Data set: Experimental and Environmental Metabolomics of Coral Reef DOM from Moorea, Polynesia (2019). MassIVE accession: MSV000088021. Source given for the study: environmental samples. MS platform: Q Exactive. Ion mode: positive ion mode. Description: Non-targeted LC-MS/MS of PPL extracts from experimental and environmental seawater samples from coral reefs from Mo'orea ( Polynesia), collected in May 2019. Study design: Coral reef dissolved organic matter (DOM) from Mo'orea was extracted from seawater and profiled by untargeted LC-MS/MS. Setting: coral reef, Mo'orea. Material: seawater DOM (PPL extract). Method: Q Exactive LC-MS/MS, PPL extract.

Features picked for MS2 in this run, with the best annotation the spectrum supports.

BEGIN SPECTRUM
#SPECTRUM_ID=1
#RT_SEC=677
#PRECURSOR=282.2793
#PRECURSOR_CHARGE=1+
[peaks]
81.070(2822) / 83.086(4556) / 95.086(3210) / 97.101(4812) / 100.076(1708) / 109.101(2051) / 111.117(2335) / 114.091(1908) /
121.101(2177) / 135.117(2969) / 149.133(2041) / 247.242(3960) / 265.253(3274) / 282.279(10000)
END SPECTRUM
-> The ion is C18H36NO+. Estimated probability 1.00.
Peaks: 81.070 C6H9+; 83.086 C6H11+ loss of C12H25NO; 95.086 C7H11+ loss of C11H25NO; 97.101 C7H13+ loss of C11H23NO; 100.076 C5H10NO+ loss of C13H26; 109.101 C8H13+ loss of C10H23NO; 111.117 C8H15+ loss of C10H21NO; 114.091 C6H12NO+ loss of C12H24; 121.101 C9H13+ loss of C9H23NO; 135.117 C10H15+ loss of C8H21NO; 149.133 C11H17+ loss of C7H19NO; 247.242 C18H31+ loss of H2O + NH3; 265.253 C18H33O+ loss of NH3; 282.279 precursor

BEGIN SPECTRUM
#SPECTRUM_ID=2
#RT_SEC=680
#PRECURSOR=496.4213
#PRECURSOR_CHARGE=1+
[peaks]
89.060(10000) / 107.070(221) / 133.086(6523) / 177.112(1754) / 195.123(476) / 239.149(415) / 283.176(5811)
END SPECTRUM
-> Likely formula C26H54O7 ([M+NH4]+, ion C26H58NO7+). Estimated probability 0.92.
Possible structures for C26H54O7 [M+NH4]+ (probability): 3,6,9,12,15,18-Hexaoxadotriacontan-1-ol, CCCCCCCCCCCCCCOCCOCCOCCOCCOCCOCCO, p=0.30; CCCCCCCCCCCCC(C)OCCOCCOCCOCCOCCOCCO (in silico), p=0.07; other, p=0.63
Peaks: 195.123 C8H19O5+; 239.149 C10H23O6+; 283.176 C12H27O7+

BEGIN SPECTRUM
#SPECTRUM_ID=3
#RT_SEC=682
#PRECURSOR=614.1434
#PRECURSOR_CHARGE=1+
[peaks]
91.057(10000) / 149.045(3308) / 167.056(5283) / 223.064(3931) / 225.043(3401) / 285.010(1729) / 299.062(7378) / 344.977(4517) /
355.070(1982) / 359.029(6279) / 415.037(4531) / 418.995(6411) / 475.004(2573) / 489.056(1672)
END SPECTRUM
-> No annotation.

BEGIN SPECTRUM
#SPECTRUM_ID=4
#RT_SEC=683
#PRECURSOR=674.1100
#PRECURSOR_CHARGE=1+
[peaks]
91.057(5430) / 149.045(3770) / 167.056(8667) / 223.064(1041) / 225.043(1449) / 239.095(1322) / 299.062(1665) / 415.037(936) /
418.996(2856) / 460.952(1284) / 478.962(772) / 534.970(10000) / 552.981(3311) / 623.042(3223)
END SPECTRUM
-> No confident match or formula.

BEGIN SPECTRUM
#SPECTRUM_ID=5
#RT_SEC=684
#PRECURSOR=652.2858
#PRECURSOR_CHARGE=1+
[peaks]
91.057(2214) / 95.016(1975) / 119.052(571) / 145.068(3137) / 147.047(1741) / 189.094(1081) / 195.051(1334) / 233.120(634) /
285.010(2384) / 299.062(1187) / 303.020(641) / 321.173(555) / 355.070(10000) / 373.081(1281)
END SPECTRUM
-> No confident match or formula.

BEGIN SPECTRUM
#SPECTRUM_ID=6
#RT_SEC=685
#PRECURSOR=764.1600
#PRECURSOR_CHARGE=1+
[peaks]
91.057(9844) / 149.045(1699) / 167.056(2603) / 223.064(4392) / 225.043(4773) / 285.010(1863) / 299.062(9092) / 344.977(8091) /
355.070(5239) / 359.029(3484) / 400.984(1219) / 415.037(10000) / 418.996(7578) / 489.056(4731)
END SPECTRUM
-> Unknown.

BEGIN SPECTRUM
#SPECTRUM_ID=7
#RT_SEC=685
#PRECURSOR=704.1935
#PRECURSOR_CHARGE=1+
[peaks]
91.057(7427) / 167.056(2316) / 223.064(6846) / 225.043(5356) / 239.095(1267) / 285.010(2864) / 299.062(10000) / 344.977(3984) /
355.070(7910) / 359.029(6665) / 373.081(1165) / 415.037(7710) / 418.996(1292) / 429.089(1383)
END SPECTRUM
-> No annotation.

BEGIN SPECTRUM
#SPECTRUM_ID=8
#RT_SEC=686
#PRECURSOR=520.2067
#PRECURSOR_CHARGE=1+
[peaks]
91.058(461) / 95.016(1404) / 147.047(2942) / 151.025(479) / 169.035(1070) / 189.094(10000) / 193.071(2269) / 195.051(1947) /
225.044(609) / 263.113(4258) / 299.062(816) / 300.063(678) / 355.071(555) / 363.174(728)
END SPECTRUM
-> Unknown.
